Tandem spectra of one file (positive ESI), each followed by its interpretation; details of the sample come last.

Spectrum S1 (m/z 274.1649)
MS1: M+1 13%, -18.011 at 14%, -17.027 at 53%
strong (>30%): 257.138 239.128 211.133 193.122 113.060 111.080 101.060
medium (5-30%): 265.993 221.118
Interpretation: Composition C13H24NO5+; not identified further. It comes off at 9 s. Energy setting: 30.
Annotated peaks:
  m/z 101.060 C5H9O2+
  m/z 111.080 C7H11O+
  m/z 113.060 C6H9O2+
  m/z 193.122 C12H17O2+ (CH7NO3 lost)
  m/z 211.133 C12H19O3+ (CH5NO2 lost)
  m/z 239.128 C13H19O4+ (H2O + NH3 lost)
  m/z 257.138 C13H21O5+ (NH3 lost)

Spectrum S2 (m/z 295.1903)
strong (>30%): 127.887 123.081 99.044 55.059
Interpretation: Composition C17H27O4+; not identified further. It comes off at 12 s. Energy setting: 30.
Annotated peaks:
  m/z 99.044 C5H7O2+
  m/z 123.081 C8H11O+

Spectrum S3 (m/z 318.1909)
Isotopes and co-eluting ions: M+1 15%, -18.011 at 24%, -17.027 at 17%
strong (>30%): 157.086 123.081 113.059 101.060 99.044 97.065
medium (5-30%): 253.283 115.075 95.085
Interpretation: Tentative composition C15H28NO6+. It comes off at 13 s. Energy setting: 30.
Annotated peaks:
  m/z 95.085 C7H11+
  m/z 97.065 C6H9O+
  m/z 99.044 C5H7O2+
  m/z 101.060 C5H9O2+
  m/z 113.059 C6H9O2+
  m/z 115.075 C6H11O2+
  m/z 123.081 C8H11O+
  m/z 157.086 C8H13O3+

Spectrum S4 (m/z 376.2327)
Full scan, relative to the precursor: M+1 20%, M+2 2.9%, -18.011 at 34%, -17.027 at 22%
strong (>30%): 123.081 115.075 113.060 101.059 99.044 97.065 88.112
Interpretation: Tentative composition C18H34NO7+. It comes off at 15 s. Energy setting: 30.
Annotated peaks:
  m/z 88.112 C5H14N+
  m/z 97.065 C6H9O+
  m/z 99.044 C5H7O2+
  m/z 101.059 C5H9O2+
  m/z 113.060 C6H9O2+
  m/z 115.075 C6H11O2+
  m/z 123.081 C8H11O+

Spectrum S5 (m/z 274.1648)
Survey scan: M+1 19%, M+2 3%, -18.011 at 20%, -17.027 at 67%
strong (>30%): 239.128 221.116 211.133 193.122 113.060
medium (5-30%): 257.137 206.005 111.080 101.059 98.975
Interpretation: Ion C13H24NO5+, likely [M+NH4]+ of C13H20O5; structure open. It comes off at 15 s. Energy setting: 30.
Annotated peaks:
  m/z 101.059 C5H9O2+
  m/z 111.080 C7H11O+
  m/z 113.060 C6H9O2+
  m/z 193.122 C12H17O2+ (CH7NO3 lost)
  m/z 211.133 C12H19O3+ (CH5NO2 lost)
  m/z 221.116 C13H17O3+ (2 H2O + NH3 lost)
  m/z 239.128 C13H19O4+ (H2O + NH3 lost)
Structure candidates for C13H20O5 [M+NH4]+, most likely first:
  CC1CC(C)(C2OC(=O)C(C)C(O)C2C)OC1=O (0.19)
  CC(=O)C1(C)CC2(O)CC(C)(C(C)=O)OC2(C)O1 (0.08)
  other (0.73)

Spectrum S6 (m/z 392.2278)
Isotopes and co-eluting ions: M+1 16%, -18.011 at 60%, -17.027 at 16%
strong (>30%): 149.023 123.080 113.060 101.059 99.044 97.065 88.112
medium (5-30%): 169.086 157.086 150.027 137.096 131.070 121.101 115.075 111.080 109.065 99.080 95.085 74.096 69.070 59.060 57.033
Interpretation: Composition C18H34NO8+; not identified further. It comes off at 16 s. Energy setting: 30.
Annotated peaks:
  m/z 57.033 C3H5O+
  m/z 69.070 C5H9+
  m/z 95.085 C7H11+
  m/z 97.065 C6H9O+
  m/z 99.044 C5H7O2+
  m/z 99.080 C6H11O+
  m/z 101.059 C5H9O2+
  m/z 109.065 C7H9O+
  m/z 111.080 C7H11O+
  m/z 113.060 C6H9O2+
  m/z 115.075 C6H11O2+
  m/z 121.101 C9H13+
  m/z 123.080 C8H11O+
  m/z 131.070 C6H11O3+
  m/z 137.096 C9H13O+
  m/z 149.023 C8H5O3+
  m/z 157.086 C8H13O3+
  m/z 169.086 C9H13O3+

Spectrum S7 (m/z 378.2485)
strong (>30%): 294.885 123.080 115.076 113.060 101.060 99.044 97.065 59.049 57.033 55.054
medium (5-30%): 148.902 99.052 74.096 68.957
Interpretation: Composition C18H36NO7+; not identified further. It comes off at 17 s. Energy setting: 30.
Annotated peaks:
  m/z 55.054 C4H7+
  m/z 57.033 C3H5O+
  m/z 59.049 C3H7O+
  m/z 97.065 C6H9O+
  m/z 99.044 C5H7O2+
  m/z 101.060 C5H9O2+
  m/z 113.060 C6H9O2+
  m/z 115.076 C6H11O2+
  m/z 123.080 C8H11O+

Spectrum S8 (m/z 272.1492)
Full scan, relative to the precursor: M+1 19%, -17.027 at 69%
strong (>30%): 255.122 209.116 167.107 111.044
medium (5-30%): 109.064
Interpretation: Tentative composition C13H22NO5+. It comes off at 18 s. Energy setting: 30.
Annotated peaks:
  m/z 109.064 C7H9O+
  m/z 111.044 C6H7O2+
  m/z 167.107 C10H15O2+
  m/z 209.116 C12H17O3+ (CH5NO2 lost)
  m/z 255.122 C13H19O5+ (NH3 lost)

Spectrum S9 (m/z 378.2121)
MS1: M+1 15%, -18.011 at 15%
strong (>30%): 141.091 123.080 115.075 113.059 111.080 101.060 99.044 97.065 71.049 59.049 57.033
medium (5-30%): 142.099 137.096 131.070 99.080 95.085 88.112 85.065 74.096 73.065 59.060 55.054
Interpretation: Composition C17H32NO8+; not identified further. It comes off at 19 s. Energy setting: 30.
Annotated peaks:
  m/z 55.054 C4H7+
  m/z 57.033 C3H5O+
  m/z 59.049 C3H7O+
  m/z 71.049 C4H7O+
  m/z 73.065 C4H9O+
  m/z 85.065 C5H9O+
  m/z 95.085 C7H11+
  m/z 97.065 C6H9O+
  m/z 99.044 C5H7O2+
  m/z 99.080 C6H11O+
  m/z 101.060 C5H9O2+
  m/z 111.080 C7H11O+
  m/z 113.059 C6H9O2+
  m/z 115.075 C6H11O2+
  m/z 123.080 C8H11O+
  m/z 131.070 C6H11O3+
  m/z 137.096 C9H13O+
  m/z 141.091 C8H13O2+

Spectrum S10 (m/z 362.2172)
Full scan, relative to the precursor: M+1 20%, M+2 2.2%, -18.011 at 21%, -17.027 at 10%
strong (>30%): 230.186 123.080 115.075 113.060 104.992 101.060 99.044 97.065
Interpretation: Composition C17H32NO7+; not identified further. It comes off at 19 s. Energy setting: 30.
Annotated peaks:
  m/z 97.065 C6H9O+
  m/z 99.044 C5H7O2+
  m/z 101.060 C5H9O2+
  m/z 113.060 C6H9O2+
  m/z 115.075 C6H11O2+
  m/z 123.080 C8H11O+
Structure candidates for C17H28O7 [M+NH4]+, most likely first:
  [6-oxo-6-(2-prop-2-enoyloxyethoxy)hexyl] 6-hydroxyhexanoate, C=CC(=O)OCCOC(=O)CCCCCOC(=O)CCCCCO (0.11)
  C=CC(=O)OCCCOC(C1COC(C)(C)O1)C1COC(C)(C)O1 (0.04)
  other (0.85)

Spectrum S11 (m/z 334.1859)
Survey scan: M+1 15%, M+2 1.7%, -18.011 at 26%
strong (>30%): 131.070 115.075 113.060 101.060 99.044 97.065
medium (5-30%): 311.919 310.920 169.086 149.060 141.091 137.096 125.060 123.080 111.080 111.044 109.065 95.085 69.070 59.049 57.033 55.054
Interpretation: Composition C15H28NO7+; not identified further. It comes off at 21 s. Energy setting: 30.
Annotated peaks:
  m/z 55.054 C4H7+
  m/z 57.033 C3H5O+
  m/z 59.049 C3H7O+
  m/z 69.070 C5H9+
  m/z 95.085 C7H11+
  m/z 97.065 C6H9O+
  m/z 99.044 C5H7O2+
  m/z 101.060 C5H9O2+
  m/z 109.065 C7H9O+
  m/z 111.044 C6H7O2+
  m/z 111.080 C7H11O+
  m/z 113.060 C6H9O2+
  m/z 115.075 C6H11O2+
  m/z 123.080 C8H11O+
  m/z 125.060 C7H9O2+
  m/z 131.070 C6H11O3+
  m/z 137.096 C9H13O+
  m/z 141.091 C8H13O2+
  m/z 149.060 C9H9O2+
  m/z 169.086 C9H13O3+

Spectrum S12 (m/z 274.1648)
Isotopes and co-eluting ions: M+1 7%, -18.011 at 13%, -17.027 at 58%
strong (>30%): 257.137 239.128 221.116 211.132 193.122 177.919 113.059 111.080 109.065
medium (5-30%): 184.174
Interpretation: Ion C13H24NO5+, likely [M+NH4]+ of C13H20O5; structure open. It comes off at 21 s. Energy setting: 30.
Annotated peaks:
  m/z 109.065 C7H9O+
  m/z 111.080 C7H11O+
  m/z 113.059 C6H9O2+
  m/z 193.122 C12H17O2+ (CH7NO3 lost)
  m/z 211.132 C12H19O3+ (CH5NO2 lost)
  m/z 221.116 C13H17O3+ (2 H2O + NH3 lost)
  m/z 239.128 C13H19O4+ (H2O + NH3 lost)
Structure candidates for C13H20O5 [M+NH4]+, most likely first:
  CC1CC(C)(C2OC(=O)C(C)C(O)C2C)OC1=O (0.19)
  CC(=O)C1(C)CC2(O)CC(C)(C(C)=O)OC2(C)O1 (0.08)
  other (0.73)

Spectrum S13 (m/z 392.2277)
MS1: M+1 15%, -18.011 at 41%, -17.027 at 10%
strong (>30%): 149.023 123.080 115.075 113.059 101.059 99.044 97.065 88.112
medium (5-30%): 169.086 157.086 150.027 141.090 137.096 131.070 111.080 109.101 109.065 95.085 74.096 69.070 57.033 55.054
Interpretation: Tentative composition C18H34NO8+. It comes off at 22 s. Energy setting: 30.
Annotated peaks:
  m/z 55.054 C4H7+
  m/z 57.033 C3H5O+
  m/z 69.070 C5H9+
  m/z 74.096 C4H12N+
  m/z 88.112 C5H14N+
  m/z 95.085 C7H11+
  m/z 97.065 C6H9O+
  m/z 99.044 C5H7O2+
  m/z 101.059 C5H9O2+
  m/z 109.065 C7H9O+
  m/z 109.101 C8H13+
  m/z 111.080 C7H11O+
  m/z 113.059 C6H9O2+
  m/z 115.075 C6H11O2+
  m/z 123.080 C8H11O+
  m/z 131.070 C6H11O3+
  m/z 137.096 C9H13O+
  m/z 141.090 C8H13O2+
  m/z 149.023 C8H5O3+
  m/z 157.086 C8H13O3+
  m/z 169.086 C9H13O3+

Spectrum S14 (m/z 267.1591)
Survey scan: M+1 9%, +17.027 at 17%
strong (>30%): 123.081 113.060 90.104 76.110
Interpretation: Composition C15H23O4+; not identified further. It comes off at 24 s. Energy setting: 30.
Annotated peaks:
  m/z 113.060 C6H9O2+
  m/z 123.081 C8H11O+

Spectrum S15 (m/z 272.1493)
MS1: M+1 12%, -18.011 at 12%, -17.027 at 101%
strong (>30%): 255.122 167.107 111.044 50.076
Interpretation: Composition C13H22NO5+; not identified further. It comes off at 24 s. Energy setting: 30.
Annotated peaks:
  m/z 111.044 C6H7O2+
  m/z 167.107 C10H15O2+
  m/z 255.122 C13H19O5+ (NH3 lost)

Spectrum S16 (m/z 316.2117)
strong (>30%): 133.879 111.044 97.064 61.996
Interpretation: Composition C16H30NO5+; not identified further. It comes off at 24 s. Energy setting: 30.
Annotated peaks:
  m/z 97.064 C6H9O+
  m/z 111.044 C6H7O2+

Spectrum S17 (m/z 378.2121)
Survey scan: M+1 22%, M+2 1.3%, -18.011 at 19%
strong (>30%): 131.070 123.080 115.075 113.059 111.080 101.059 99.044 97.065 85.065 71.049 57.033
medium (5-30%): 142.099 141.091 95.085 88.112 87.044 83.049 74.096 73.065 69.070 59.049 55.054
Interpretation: Composition C17H32NO8+; not identified further. It comes off at 25 s. Energy setting: 30.
Annotated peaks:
  m/z 55.054 C4H7+
  m/z 57.033 C3H5O+
  m/z 59.049 C3H7O+
  m/z 69.070 C5H9+
  m/z 71.049 C4H7O+
  m/z 73.065 C4H9O+
  m/z 83.049 C5H7O+
  m/z 85.065 C5H9O+
  m/z 87.044 C4H7O2+
  m/z 95.085 C7H11+
  m/z 97.065 C6H9O+
  m/z 99.044 C5H7O2+
  m/z 101.059 C5H9O2+
  m/z 111.080 C7H11O+
  m/z 113.059 C6H9O2+
  m/z 115.075 C6H11O2+
  m/z 123.080 C8H11O+
  m/z 131.070 C6H11O3+
  m/z 141.091 C8H13O2+

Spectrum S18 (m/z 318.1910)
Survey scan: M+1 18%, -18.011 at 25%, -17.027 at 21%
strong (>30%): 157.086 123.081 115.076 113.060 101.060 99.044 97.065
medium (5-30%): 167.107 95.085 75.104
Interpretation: Tentative composition C15H28NO6+. It comes off at 25 s. Energy setting: 30.
Annotated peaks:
  m/z 95.085 C7H11+
  m/z 97.065 C6H9O+
  m/z 99.044 C5H7O2+
  m/z 101.060 C5H9O2+
  m/z 113.060 C6H9O2+
  m/z 115.076 C6H11O2+
  m/z 123.081 C8H11O+
  m/z 157.086 C8H13O3+
  m/z 167.107 C10H15O2+

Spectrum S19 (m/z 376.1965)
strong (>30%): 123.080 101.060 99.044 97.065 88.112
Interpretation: Composition C17H30NO8+; not identified further. It comes off at 26 s. Energy setting: 30.
Annotated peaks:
  m/z 88.112 C5H14N+
  m/z 97.065 C6H9O+
  m/z 99.044 C5H7O2+
  m/z 101.060 C5H9O2+
  m/z 123.080 C8H11O+

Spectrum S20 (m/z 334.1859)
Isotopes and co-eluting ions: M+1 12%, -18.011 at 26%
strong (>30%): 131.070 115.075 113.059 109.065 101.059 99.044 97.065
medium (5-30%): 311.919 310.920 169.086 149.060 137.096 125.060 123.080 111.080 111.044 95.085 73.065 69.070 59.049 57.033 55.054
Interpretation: Composition C15H28NO7+; not identified further. It comes off at 27 s. Energy setting: 30.
Annotated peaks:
  m/z 55.054 C4H7+
  m/z 57.033 C3H5O+
  m/z 59.049 C3H7O+
  m/z 69.070 C5H9+
  m/z 73.065 C4H9O+
  m/z 95.085 C7H11+
  m/z 97.065 C6H9O+
  m/z 99.044 C5H7O2+
  m/z 101.059 C5H9O2+
  m/z 109.065 C7H9O+
  m/z 111.044 C6H7O2+
  m/z 111.080 C7H11O+
  m/z 113.059 C6H9O2+
  m/z 115.075 C6H11O2+
  m/z 123.080 C8H11O+
  m/z 125.060 C7H9O2+
  m/z 131.070 C6H11O3+
  m/z 137.096 C9H13O+
  m/z 149.060 C9H9O2+
  m/z 169.086 C9H13O3+

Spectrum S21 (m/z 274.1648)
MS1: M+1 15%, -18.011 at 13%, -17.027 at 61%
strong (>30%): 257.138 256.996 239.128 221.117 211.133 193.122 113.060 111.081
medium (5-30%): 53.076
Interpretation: Ion C13H24NO5+, likely [M+NH4]+ of C13H20O5; structure open. It comes off at 27 s. Energy setting: 30.
Annotated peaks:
  m/z 111.081 C7H11O+
  m/z 113.060 C6H9O2+
  m/z 193.122 C12H17O2+ (CH7NO3 lost)
  m/z 211.133 C12H19O3+ (CH5NO2 lost)
  m/z 221.117 C13H17O3+ (2 H2O + NH3 lost)
  m/z 239.128 C13H19O4+ (H2O + NH3 lost)
  m/z 257.138 C13H21O5+ (NH3 lost)

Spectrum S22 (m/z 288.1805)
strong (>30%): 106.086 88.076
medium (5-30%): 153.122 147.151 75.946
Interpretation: Composition C14H26NO5+; not identified further. It comes off at 28 s. Energy setting: 30.
Annotated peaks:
  m/z 88.076 C4H10NO+
  m/z 106.086 C4H12NO2+

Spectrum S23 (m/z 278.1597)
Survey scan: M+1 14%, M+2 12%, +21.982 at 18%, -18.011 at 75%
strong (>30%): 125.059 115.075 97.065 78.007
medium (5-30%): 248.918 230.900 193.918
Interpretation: Composition C12H24NO6+; not identified further. It comes off at 28 s. Energy setting: 30.
Annotated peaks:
  m/z 97.065 C6H9O+
  m/z 115.075 C6H11O2+
  m/z 125.059 C7H9O2+

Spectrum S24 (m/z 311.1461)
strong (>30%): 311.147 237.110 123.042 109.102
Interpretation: Ion C14H24NaO6+, likely [M+Na]+ of C14H24O6; structure open. This ion alone may not settle the call. It comes off at 29 s. Energy setting: 30.
Annotated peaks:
  m/z 109.102 C8H13+
  m/z 123.042 C5H8NaO2+
  m/z 237.110 C11H18NaO4+ (C3H6O2 lost)
  m/z 311.147 C14H24NaO6+ precursor

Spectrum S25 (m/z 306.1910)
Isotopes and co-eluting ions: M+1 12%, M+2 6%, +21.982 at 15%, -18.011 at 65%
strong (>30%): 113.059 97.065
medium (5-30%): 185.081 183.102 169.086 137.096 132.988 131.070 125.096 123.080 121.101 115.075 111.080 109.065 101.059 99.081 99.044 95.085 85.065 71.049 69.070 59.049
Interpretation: Ion C14H28NO6+, likely [M+NH4]+ of C14H24O6; structure open. It comes off at 30 s. Energy setting: 30.
Annotated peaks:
  m/z 59.049 C3H7O+
  m/z 69.070 C5H9+
  m/z 71.049 C4H7O+
  m/z 85.065 C5H9O+
  m/z 95.085 C7H11+
  m/z 97.065 C6H9O+
  m/z 99.044 C5H7O2+
  m/z 99.081 C6H11O+
  m/z 101.059 C5H9O2+
  m/z 109.065 C7H9O+
  m/z 111.080 C7H11O+
  m/z 113.059 C6H9O2+
  m/z 115.075 C6H11O2+
  m/z 121.101 C9H13+
  m/z 123.080 C8H11O+
  m/z 125.096 C8H13O+
  m/z 131.070 C6H11O3+
  m/z 137.096 C9H13O+

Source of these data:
Instrument: Thermo Orbitrap ID-X Tribrid
Method: positive mode lipidomics, C18
Run type: pooled QC
This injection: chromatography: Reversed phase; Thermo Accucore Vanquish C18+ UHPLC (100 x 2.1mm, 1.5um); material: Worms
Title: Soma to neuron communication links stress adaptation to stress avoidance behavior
